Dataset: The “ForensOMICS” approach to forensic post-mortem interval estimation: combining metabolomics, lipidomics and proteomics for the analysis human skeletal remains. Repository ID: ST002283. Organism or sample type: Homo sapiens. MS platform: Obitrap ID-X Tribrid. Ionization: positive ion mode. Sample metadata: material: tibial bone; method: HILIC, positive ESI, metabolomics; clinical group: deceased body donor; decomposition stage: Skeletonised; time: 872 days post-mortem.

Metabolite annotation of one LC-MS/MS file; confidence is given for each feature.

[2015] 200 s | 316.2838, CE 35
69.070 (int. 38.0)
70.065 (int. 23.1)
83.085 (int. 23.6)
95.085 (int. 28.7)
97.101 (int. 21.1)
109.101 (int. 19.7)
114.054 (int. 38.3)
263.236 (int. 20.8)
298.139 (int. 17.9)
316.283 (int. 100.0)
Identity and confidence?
The ion is C18H38NO3+.
Peak assignments: m/z 69.070 C5H9+; m/z 70.065 C4H8N+; m/z 83.085 C6H11+; m/z 95.085 C7H11+; m/z 97.101 C7H13+; m/z 109.101 C8H13+; m/z 114.054 C5H8NO2+; m/z 263.236 C18H31O+ loss of 2 H2O + NH3; m/z 316.283 C18H38NO3+ precursor

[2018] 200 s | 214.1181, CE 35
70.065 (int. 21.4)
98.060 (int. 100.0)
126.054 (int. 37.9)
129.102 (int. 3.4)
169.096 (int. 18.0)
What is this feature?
Likely formula C9H15N3O3 ([M+H]+, ion C9H16N3O3+). Class: Carboxylic acids and derivatives.
Peak assignments: m/z 70.065 C4H8N+; m/z 98.060 C5H8NO+; m/z 126.054 C6H8NO2+ loss of C3H8N2O; m/z 169.096 C8H13N2O2+ loss of CH3NO
Ranked candidates for C9H15N3O3 [M+H]+: CC(NC(=O)C1CCCN1C=O)C(N)=O (in silico) (13%); 2-[[2-(2-oxopyrrolidin-1-yl)acetyl]amino]propanamide, CC(NC(=O)CN1CCCC1=O)C(N)=O (8%); other (79%)

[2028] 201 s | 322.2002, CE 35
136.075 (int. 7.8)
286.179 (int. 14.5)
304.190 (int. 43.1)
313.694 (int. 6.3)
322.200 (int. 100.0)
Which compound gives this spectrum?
The ion is C18H28NO4+.
Peak assignments: m/z 136.075 C8H10NO+; m/z 286.179 C18H24NO2+ loss of 2 H2O; m/z 304.190 C18H26NO3+ loss of H2O; m/z 322.200 C18H28NO4+ precursor
Ranked candidates for C18H27NO4 [M+H]+: CC12CCC3C(CCC(=O)C3(C)CCC(=O)O)C1CCC(=O)N2 (37%); other (63%)

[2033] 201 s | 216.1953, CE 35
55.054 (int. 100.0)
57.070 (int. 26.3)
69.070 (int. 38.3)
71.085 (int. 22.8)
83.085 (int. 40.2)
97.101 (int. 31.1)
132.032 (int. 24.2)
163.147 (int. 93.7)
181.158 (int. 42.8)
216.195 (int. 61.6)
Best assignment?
The ion is C12H26NO2+.
Peak assignments: m/z 55.054 C4H7+; m/z 57.070 C4H9+; m/z 69.070 C5H9+; m/z 71.085 C5H11+; m/z 83.085 C6H11+; m/z 97.101 C7H13+; m/z 163.147 C12H19+ loss of 2 H2O + NH3; m/z 181.158 C12H21O+ loss of H2O + NH3; m/z 216.195 C12H26NO2+ precursor

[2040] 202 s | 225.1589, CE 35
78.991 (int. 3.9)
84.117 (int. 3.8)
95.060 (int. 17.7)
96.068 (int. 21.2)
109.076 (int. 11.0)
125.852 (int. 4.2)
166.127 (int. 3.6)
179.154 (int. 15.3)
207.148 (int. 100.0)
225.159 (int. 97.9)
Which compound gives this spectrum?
Likely formula C12H20N2O2 ([M+H]+, ion C12H21N2O2+). Class: Fatty Acyls.
Peak assignments: m/z 95.060 C5H7N2+; m/z 109.076 C6H9N2+; m/z 179.154 C11H19N2+ loss of CH2O2; m/z 207.148 C12H19N2O+ loss of H2O; m/z 225.159 C12H21N2O2+ precursor
Ranked candidates for C12H20N2O2 [M+H]+: 8-(1-methylimidazol-2-yl)octanoic acid, Cn1ccnc1CCCCCCCC(=O)O (50%); other (50%)

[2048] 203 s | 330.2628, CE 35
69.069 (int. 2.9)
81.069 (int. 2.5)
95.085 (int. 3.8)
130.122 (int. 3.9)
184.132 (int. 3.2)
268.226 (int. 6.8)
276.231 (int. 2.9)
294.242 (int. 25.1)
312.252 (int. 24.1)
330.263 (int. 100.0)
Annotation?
Likely formula C18H35NO4 ([M+H]+, ion C18H36NO4+).
Peak assignments: m/z 69.069 C5H9+; m/z 81.069 C6H9+; m/z 95.085 C7H11+; m/z 130.122 C7H16NO+; m/z 184.132 C10H18NO2+; m/z 268.226 C16H30NO2+ loss of C2H6O2; m/z 276.231 C18H30NO+ loss of 3 H2O; m/z 294.242 C18H32NO2+ loss of 2 H2O; m/z 312.252 C18H34NO3+ loss of H2O; m/z 330.263 C18H36NO4+ precursor

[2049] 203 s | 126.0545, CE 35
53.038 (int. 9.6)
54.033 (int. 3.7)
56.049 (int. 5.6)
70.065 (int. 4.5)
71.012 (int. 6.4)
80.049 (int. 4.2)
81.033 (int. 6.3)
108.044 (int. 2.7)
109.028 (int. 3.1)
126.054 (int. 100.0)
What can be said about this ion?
The ion is C6H8NO2+.
Peak assignments: m/z 53.038 C4H5+ loss of C2H3NO2; m/z 54.033 C3H4N+ loss of C3H4O2; m/z 56.049 C3H6N+ loss of C3H2O2; m/z 70.065 C4H8N+ loss of C2O2; m/z 71.012 C3H3O2+ loss of C3H5N; m/z 80.049 C5H6N+ loss of CH2O2; m/z 81.033 C5H5O+ loss of CH3NO; m/z 108.044 C6H6NO+ loss of H2O; m/z 109.028 C6H5O2+ loss of NH3; m/z 126.054 C6H8NO2+ precursor

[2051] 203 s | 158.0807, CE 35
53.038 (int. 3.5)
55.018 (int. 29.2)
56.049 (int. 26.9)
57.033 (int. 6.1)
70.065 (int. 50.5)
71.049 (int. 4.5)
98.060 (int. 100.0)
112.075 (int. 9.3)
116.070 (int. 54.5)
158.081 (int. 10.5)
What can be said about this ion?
The ion is C7H12NO3+.
Peak assignments: m/z 55.018 C3H3O+; m/z 56.049 C3H6N+; m/z 57.033 C3H5O+; m/z 70.065 C4H8N+ loss of C3H4O3; m/z 71.049 C4H7O+ loss of C3H5NO2; m/z 98.060 C5H8NO+ loss of C2H4O2; m/z 112.075 C6H10NO+ loss of CH2O2; m/z 116.070 C5H10NO2+ loss of C2H2O; m/z 158.081 C7H12NO3+ precursor

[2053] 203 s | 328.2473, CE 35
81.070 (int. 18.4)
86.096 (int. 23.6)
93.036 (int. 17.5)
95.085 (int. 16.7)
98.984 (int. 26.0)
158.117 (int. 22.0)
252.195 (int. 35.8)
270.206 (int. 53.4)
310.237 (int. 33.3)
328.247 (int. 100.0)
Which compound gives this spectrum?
The ion is C18H34NO4+.
Peak assignments: m/z 81.070 C6H9+; m/z 86.096 C5H12N+; m/z 95.085 C7H11+; m/z 158.117 C8H16NO2+; m/z 252.195 C15H26NO2+ loss of C3H8O2; m/z 270.206 C15H28NO3+ loss of C3H6O; m/z 310.237 C18H32NO3+ loss of H2O; m/z 328.247 C18H34NO4+ precursor

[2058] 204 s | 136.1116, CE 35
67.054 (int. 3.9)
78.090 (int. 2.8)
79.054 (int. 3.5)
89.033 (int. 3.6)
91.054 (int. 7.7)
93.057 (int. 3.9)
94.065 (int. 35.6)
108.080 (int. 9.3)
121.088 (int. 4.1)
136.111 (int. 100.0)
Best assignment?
The ion is C9H14N+.
Peak assignments: m/z 67.054 C5H7+ loss of C4H7N; m/z 79.054 C6H7+ loss of C3H7N; m/z 91.054 C7H7+ loss of C2H7N; m/z 93.057 C6H7N+•; m/z 94.065 C6H8N+ loss of C3H6; m/z 108.080 C7H10N+ loss of C2H4; m/z 121.088 C8H11N+•; m/z 136.111 C9H14N+ precursor

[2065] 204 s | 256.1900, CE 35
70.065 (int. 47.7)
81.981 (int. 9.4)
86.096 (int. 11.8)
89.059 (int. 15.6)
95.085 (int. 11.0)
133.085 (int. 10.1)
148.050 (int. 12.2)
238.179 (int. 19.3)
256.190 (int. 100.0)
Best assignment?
The ion is C14H26NO3+.
Peak assignments: m/z 70.065 C4H8N+; m/z 86.096 C5H12N+; m/z 95.085 C7H11+; m/z 238.179 C14H24NO2+ loss of H2O; m/z 256.190 C14H26NO3+ precursor
Ranked candidates for C14H25NO3 [M+H]+: CCCCCC(O)C=CCN1CCCC1C(=O)O (10%); 1-nonanoylpyrrolidine-2-carboxylic acid, CCCCCCCCC(=O)N1CCCC1C(=O)O (in silico) (9%); CCCCCC=CC=CCNC(C(=O)O)C(C)O (6%); other (75%)

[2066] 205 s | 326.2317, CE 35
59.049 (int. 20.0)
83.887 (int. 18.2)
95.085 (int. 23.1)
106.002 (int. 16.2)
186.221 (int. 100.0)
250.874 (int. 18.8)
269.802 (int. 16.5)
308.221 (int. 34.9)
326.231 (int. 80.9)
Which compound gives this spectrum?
Tentative composition C18H32NO4+.
Peak assignments: m/z 59.049 C3H7O+; m/z 95.085 C7H11+; m/z 186.221 C12H28N+; m/z 308.221 C18H30NO3+ loss of H2O; m/z 326.231 C18H32NO4+ precursor

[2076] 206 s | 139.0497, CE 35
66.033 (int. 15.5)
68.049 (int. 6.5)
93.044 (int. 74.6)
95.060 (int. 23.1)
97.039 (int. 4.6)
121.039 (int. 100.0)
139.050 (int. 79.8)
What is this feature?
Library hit: Urocanic acid; C6H6N2O2; [M+H]+; c1ncc(C=CC(=O)O)[nH]1. Compound class: Azoles.
Peak assignments: m/z 66.033 C4H4N+ loss of C2H3NO2; m/z 68.049 C4H6N+ loss of C2HNO2; m/z 93.044 C5H5N2+ loss of CH2O2; m/z 95.060 C5H7N2+ loss of CO2; m/z 97.039 C4H5N2O+ loss of C2H2O; m/z 121.039 C6H5N2O+ loss of H2O; m/z 139.050 C6H7N2O2+ precursor

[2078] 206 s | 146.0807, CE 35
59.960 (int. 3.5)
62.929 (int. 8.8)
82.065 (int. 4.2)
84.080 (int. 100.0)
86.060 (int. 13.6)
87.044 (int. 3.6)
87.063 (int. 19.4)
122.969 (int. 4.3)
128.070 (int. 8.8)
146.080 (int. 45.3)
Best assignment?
Likely formula C6H11NO3 ([M+H]+, ion C6H12NO3+).
Peak assignments: m/z 82.065 C5H8N+ loss of CH2O2 + H2O; m/z 84.080 C5H10N+ loss of CH2O3; m/z 86.060 C4H8NO+ loss of C2H4O2; m/z 128.070 C6H10NO2+ loss of H2O; m/z 146.080 C6H12NO3+ precursor
Ranked candidates for C6H11NO3 [M+H]+: 4-acetamidobutanoate, CC(=O)NCCCC(=O)O (36%); other (64%)

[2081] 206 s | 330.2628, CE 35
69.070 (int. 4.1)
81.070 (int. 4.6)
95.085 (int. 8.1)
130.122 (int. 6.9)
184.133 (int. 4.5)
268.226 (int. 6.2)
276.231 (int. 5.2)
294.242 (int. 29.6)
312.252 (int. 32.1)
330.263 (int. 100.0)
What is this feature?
Likely formula C18H35NO4 ([M+H]+, ion C18H36NO4+).
Peak assignments: m/z 69.070 C5H9+; m/z 81.070 C6H9+; m/z 95.085 C7H11+; m/z 130.122 C7H16NO+; m/z 184.133 C10H18NO2+; m/z 268.226 C16H30NO2+ loss of C2H6O2; m/z 276.231 C18H30NO+ loss of 3 H2O; m/z 294.242 C18H32NO2+ loss of 2 H2O; m/z 312.252 C18H34NO3+ loss of H2O; m/z 330.263 C18H36NO4+ precursor

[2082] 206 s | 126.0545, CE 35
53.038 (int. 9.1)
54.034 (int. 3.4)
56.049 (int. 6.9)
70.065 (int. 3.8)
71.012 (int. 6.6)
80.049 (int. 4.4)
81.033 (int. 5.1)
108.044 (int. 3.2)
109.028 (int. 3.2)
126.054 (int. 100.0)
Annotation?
The ion is C6H8NO2+.
Peak assignments: m/z 53.038 C4H5+ loss of C2H3NO2; m/z 54.034 C3H4N+ loss of C3H4O2; m/z 56.049 C3H6N+ loss of C3H2O2; m/z 70.065 C4H8N+ loss of C2O2; m/z 71.012 C3H3O2+ loss of C3H5N; m/z 80.049 C5H6N+ loss of CH2O2; m/z 81.033 C5H5O+ loss of CH3NO; m/z 108.044 C6H6NO+ loss of H2O; m/z 109.028 C6H5O2+ loss of NH3; m/z 126.054 C6H8NO2+ precursor

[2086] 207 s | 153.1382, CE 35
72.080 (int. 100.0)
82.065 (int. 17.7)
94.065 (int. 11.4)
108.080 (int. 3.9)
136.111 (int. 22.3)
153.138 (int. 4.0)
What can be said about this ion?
The ion is C9H17N2+.
Peak assignments: m/z 72.080 C4H10N+ loss of C5H7N; m/z 82.065 C5H8N+ loss of C4H9N; m/z 94.065 C6H8N+ loss of C3H9N; m/z 136.111 C9H14N+ loss of NH3; m/z 153.138 C9H17N2+ precursor

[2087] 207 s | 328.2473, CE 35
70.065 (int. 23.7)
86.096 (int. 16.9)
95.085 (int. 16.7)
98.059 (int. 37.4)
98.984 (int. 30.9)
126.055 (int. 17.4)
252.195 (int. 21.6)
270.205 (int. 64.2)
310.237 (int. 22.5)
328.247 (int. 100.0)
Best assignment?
The ion is C18H34NO4+.
Peak assignments: m/z 70.065 C4H8N+; m/z 86.096 C5H12N+; m/z 95.085 C7H11+; m/z 98.059 C5H8NO+; m/z 126.055 C6H8NO2+; m/z 252.195 C15H26NO2+ loss of C3H8O2; m/z 270.205 C15H28NO3+ loss of C3H6O; m/z 310.237 C18H32NO3+ loss of H2O; m/z 328.247 C18H34NO4+ precursor

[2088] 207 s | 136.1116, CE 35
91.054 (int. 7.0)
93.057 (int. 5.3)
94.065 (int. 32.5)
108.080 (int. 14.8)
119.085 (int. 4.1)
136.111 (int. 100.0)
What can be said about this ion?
The ion is C9H14N+.
Peak assignments: m/z 91.054 C7H7+ loss of C2H7N; m/z 93.057 C6H7N+•; m/z 94.065 C6H8N+ loss of C3H6; m/z 108.080 C7H10N+ loss of C2H4; m/z 119.085 C9H11+ loss of NH3; m/z 136.111 C9H14N+ precursor

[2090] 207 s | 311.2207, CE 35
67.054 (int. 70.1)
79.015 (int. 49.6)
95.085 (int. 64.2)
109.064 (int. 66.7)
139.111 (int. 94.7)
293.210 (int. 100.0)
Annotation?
Tentative composition C18H31O4+.
Peak assignments: m/z 67.054 C5H7+; m/z 95.085 C7H11+; m/z 109.064 C7H9O+; m/z 139.111 C9H15O+; m/z 293.210 C18H29O3+ loss of H2O

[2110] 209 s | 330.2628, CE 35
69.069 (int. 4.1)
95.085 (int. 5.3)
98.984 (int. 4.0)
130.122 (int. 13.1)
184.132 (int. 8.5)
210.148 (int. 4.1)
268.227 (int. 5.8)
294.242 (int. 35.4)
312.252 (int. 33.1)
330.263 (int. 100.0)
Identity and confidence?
Likely formula C18H35NO4 ([M+H]+, ion C18H36NO4+).
Peak assignments: m/z 69.069 C5H9+; m/z 95.085 C7H11+; m/z 130.122 C7H16NO+; m/z 184.132 C10H18NO2+; m/z 268.227 C16H30NO2+ loss of C2H6O2; m/z 294.242 C18H32NO2+ loss of 2 H2O; m/z 312.252 C18H34NO3+ loss of H2O; m/z 330.263 C18H36NO4+ precursor

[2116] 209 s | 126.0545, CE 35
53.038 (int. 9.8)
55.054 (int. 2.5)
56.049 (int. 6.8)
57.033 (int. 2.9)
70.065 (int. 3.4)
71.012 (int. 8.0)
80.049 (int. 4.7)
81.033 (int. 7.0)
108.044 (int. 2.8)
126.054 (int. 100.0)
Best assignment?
The ion is C6H8NO2+.
Peak assignments: m/z 53.038 C4H5+ loss of C2H3NO2; m/z 55.054 C4H7+ loss of C2HNO2; m/z 56.049 C3H6N+ loss of C3H2O2; m/z 57.033 C3H5O+ loss of C3H3NO; m/z 70.065 C4H8N+ loss of C2O2; m/z 71.012 C3H3O2+ loss of C3H5N; m/z 80.049 C5H6N+ loss of CH2O2; m/z 81.033 C5H5O+ loss of CH3NO; m/z 108.044 C6H6NO+ loss of H2O; m/z 126.054 C6H8NO2+ precursor

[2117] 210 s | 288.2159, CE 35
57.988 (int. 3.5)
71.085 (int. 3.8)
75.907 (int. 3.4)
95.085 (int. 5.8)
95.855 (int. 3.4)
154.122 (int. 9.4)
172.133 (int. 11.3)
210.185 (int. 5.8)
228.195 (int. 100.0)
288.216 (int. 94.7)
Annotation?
The ion is C15H30NO4+. Class: Fatty Acyls.
Peak assignments: m/z 95.085 C7H11+; m/z 154.122 C9H16NO+; m/z 172.133 C9H18NO2+; m/z 210.185 C13H24NO+ loss of C2H6O3; m/z 228.195 C13H26NO2+ loss of C2H4O2; m/z 288.216 C15H30NO4+ precursor

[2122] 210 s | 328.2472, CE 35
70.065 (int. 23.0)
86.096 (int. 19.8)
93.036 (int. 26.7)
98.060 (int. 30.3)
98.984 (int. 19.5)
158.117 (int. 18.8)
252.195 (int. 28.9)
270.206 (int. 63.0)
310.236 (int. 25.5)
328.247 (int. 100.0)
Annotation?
The ion is C18H34NO4+.
Peak assignments: m/z 70.065 C4H8N+; m/z 86.096 C5H12N+; m/z 98.060 C5H8NO+; m/z 158.117 C8H16NO2+; m/z 252.195 C15H26NO2+ loss of C3H8O2; m/z 270.206 C15H28NO3+ loss of C3H6O; m/z 310.236 C18H32NO3+ loss of H2O; m/z 328.247 C18H34NO4+ precursor

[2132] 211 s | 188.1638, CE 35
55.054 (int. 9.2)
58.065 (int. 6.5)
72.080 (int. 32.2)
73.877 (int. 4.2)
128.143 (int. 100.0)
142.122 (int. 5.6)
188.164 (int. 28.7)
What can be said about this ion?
Likely formula C10H21NO2 ([M+H]+, ion C10H22NO2+).
Peak assignments: m/z 55.054 C4H7+; m/z 58.065 C3H8N+; m/z 72.080 C4H10N+; m/z 128.143 C8H18N+ loss of C2H4O2; m/z 142.122 C8H16NO+ loss of C2H6O; m/z 188.164 C10H22NO2+ precursor

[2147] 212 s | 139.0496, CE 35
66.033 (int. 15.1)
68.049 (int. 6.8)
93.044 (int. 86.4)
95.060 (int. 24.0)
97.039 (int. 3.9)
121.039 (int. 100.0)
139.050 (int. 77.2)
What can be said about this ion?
C6H6N2O2, seen as [M+H]+. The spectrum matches Urocanic acid, O=C(O)C=Cc1cnc[nH]1 (MSI level 2).
Peak assignments: m/z 66.033 C4H4N+ loss of C2H3NO2; m/z 68.049 C4H6N+ loss of C2HNO2; m/z 93.044 C5H5N2+ loss of CH2O2; m/z 95.060 C5H7N2+ loss of CO2; m/z 97.039 C4H5N2O+ loss of C2H2O; m/z 121.039 C6H5N2O+ loss of H2O; m/z 139.050 C6H7N2O2+ precursor

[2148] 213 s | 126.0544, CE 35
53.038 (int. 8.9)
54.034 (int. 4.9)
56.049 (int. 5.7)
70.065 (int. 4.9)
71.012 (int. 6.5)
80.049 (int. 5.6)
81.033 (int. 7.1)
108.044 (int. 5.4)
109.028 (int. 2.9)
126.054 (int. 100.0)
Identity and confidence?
The ion is C6H8NO2+.
Peak assignments: m/z 53.038 C4H5+ loss of C2H3NO2; m/z 54.034 C3H4N+ loss of C3H4O2; m/z 56.049 C3H6N+ loss of C3H2O2; m/z 70.065 C4H8N+ loss of C2O2; m/z 71.012 C3H3O2+ loss of C3H5N; m/z 80.049 C5H6N+ loss of CH2O2; m/z 81.033 C5H5O+ loss of CH3NO; m/z 108.044 C6H6NO+ loss of H2O; m/z 109.028 C6H5O2+ loss of NH3; m/z 126.054 C6H8NO2+ precursor

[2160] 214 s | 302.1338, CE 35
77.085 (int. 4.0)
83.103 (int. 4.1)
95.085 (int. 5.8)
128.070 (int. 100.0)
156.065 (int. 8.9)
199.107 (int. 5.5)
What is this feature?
Likely formula C12H19N3O6 ([M+H]+, ion C12H20N3O6+).
Peak assignments: m/z 95.085 C7H11+; m/z 128.070 C6H10NO2+; m/z 156.065 C7H10NO3+; m/z 199.107 C9H15N2O3+
Ranked candidates for C12H19N3O6 [M+H]+: COC(=O)N1CCCC1C(=O)NC(C)C(=O)NCC(=O)O (in silico) (21%); other (79%)

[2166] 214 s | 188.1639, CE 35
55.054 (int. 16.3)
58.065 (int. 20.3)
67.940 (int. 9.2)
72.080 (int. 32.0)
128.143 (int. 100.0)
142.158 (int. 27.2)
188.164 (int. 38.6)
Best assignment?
Likely formula C10H21NO2 ([M+H]+, ion C10H22NO2+).
Peak assignments: m/z 55.054 C4H7+; m/z 58.065 C3H8N+; m/z 72.080 C4H10N+; m/z 128.143 C8H18N+ loss of C2H4O2; m/z 142.158 C9H20N+ loss of CH2O2; m/z 188.164 C10H22NO2+ precursor

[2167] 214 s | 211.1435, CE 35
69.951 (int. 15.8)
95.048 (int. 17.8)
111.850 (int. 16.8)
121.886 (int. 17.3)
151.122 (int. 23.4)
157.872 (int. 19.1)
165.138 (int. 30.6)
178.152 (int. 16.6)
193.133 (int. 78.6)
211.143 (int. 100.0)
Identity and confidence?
The ion is C11H19N2O2+.
Peak assignments: m/z 95.048 C6H7O+; m/z 151.122 C9H15N2+ loss of C2H4O2; m/z 165.138 C10H17N2+ loss of CH2O2; m/z 193.133 C11H17N2O+ loss of H2O; m/z 211.143 C11H19N2O2+ precursor

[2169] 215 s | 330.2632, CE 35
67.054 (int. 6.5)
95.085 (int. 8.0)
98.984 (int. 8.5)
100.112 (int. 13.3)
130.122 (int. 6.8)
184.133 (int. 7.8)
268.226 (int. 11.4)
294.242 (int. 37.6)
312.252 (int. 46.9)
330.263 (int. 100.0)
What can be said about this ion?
Likely formula C18H35NO4 ([M+H]+, ion C18H36NO4+).
Peak assignments: m/z 67.054 C5H7+; m/z 95.085 C7H11+; m/z 100.112 C6H14N+; m/z 130.122 C7H16NO+; m/z 184.133 C10H18NO2+; m/z 268.226 C16H30NO2+ loss of C2H6O2; m/z 294.242 C18H32NO2+ loss of 2 H2O; m/z 312.252 C18H34NO3+ loss of H2O; m/z 330.263 C18H36NO4+ precursor

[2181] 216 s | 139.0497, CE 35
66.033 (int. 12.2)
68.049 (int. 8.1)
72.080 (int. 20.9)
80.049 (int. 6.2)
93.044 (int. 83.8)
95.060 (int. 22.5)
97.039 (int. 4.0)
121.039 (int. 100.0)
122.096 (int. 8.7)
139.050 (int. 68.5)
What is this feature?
[M+H]+ of Urocanic acid (C6H6N2O2); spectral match. O=C(O)C=Cc1cnc[nH]1. Belongs to Azoles.
Peak assignments: m/z 66.033 C4H4N+ loss of C2H3NO2; m/z 68.049 C4H6N+ loss of C2HNO2; m/z 93.044 C5H5N2+ loss of CH2O2; m/z 95.060 C5H7N2+ loss of CO2; m/z 97.039 C4H5N2O+ loss of C2H2O; m/z 121.039 C6H5N2O+ loss of H2O; m/z 139.050 C6H7N2O2+ precursor

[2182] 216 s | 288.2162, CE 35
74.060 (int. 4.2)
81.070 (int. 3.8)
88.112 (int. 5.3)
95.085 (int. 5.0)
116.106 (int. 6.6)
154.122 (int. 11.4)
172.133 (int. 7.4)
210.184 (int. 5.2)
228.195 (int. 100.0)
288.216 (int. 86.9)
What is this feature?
The ion is C15H30NO4+. Class: Fatty Acyls.
Peak assignments: m/z 74.060 C3H8NO+; m/z 88.112 C5H14N+; m/z 95.085 C7H11+; m/z 116.106 C6H14NO+; m/z 154.122 C9H16NO+; m/z 172.133 C9H18NO2+; m/z 210.184 C13H24NO+ loss of C2H6O3; m/z 228.195 C13H26NO2+ loss of C2H4O2; m/z 288.216 C15H30NO4+ precursor

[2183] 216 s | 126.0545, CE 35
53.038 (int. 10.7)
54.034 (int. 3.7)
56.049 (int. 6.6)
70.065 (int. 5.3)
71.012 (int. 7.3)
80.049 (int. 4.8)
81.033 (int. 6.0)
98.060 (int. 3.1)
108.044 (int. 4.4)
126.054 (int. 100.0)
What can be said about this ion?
Likely formula C6H7NO2 ([M+H]+, ion C6H8NO2+).
Peak assignments: m/z 53.038 C4H5+ loss of C2H3NO2; m/z 54.034 C3H4N+ loss of C3H4O2; m/z 56.049 C3H6N+ loss of C3H2O2; m/z 70.065 C4H8N+ loss of C2O2; m/z 71.012 C3H3O2+ loss of C3H5N; m/z 80.049 C5H6N+ loss of CH2O2; m/z 81.033 C5H5O+ loss of CH3NO; m/z 98.060 C5H8NO+ loss of CO; m/z 108.044 C6H6NO+ loss of H2O; m/z 126.054 C6H8NO2+ precursor
Ranked candidates for C6H7NO2 [M+H]+: 2-methyl-4H-1,4-oxazepin-5-one, CC1=CNC(=O)C=CO1 (6%); Cc1occc(=O)c1N (in silico) (4%); Cc1c(N)occc1=O (in silico) (3%); other (87%)

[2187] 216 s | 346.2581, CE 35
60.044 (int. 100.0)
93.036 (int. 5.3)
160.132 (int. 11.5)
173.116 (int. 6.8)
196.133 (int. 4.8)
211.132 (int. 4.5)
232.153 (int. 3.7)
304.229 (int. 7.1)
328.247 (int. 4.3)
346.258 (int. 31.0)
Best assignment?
Tentative composition C18H36NO5+. This ion alone may not settle the call.
Peak assignments: m/z 60.044 C2H6NO+; m/z 160.132 C8H18NO2+; m/z 173.116 C9H17O3+; m/z 328.247 C18H34NO4+ loss of H2O; m/z 346.258 C18H36NO5+ precursor

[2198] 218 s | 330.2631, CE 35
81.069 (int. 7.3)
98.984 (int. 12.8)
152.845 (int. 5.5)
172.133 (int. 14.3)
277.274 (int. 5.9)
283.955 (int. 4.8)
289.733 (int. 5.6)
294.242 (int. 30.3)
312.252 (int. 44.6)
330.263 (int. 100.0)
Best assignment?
The ion is C18H36NO4+.
Peak assignments: m/z 81.069 C6H9+; m/z 172.133 C9H18NO2+; m/z 294.242 C18H32NO2+ loss of 2 H2O; m/z 312.252 C18H34NO3+ loss of H2O; m/z 330.263 C18H36NO4+ precursor

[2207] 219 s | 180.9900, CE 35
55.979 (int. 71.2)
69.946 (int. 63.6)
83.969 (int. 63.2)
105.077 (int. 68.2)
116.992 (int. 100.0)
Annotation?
Unknown.

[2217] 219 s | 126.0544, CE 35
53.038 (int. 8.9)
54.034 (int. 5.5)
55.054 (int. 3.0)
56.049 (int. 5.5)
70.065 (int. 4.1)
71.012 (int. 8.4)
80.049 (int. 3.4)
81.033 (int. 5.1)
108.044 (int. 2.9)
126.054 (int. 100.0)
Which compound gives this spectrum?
The ion is C6H8NO2+.
Peak assignments: m/z 53.038 C4H5+ loss of C2H3NO2; m/z 54.034 C3H4N+ loss of C3H4O2; m/z 55.054 C4H7+ loss of C2HNO2; m/z 56.049 C3H6N+ loss of C3H2O2; m/z 70.065 C4H8N+ loss of C2O2; m/z 71.012 C3H3O2+ loss of C3H5N; m/z 80.049 C5H6N+ loss of CH2O2; m/z 81.033 C5H5O+ loss of CH3NO; m/z 108.044 C6H6NO+ loss of H2O; m/z 126.054 C6H8NO2+ precursor
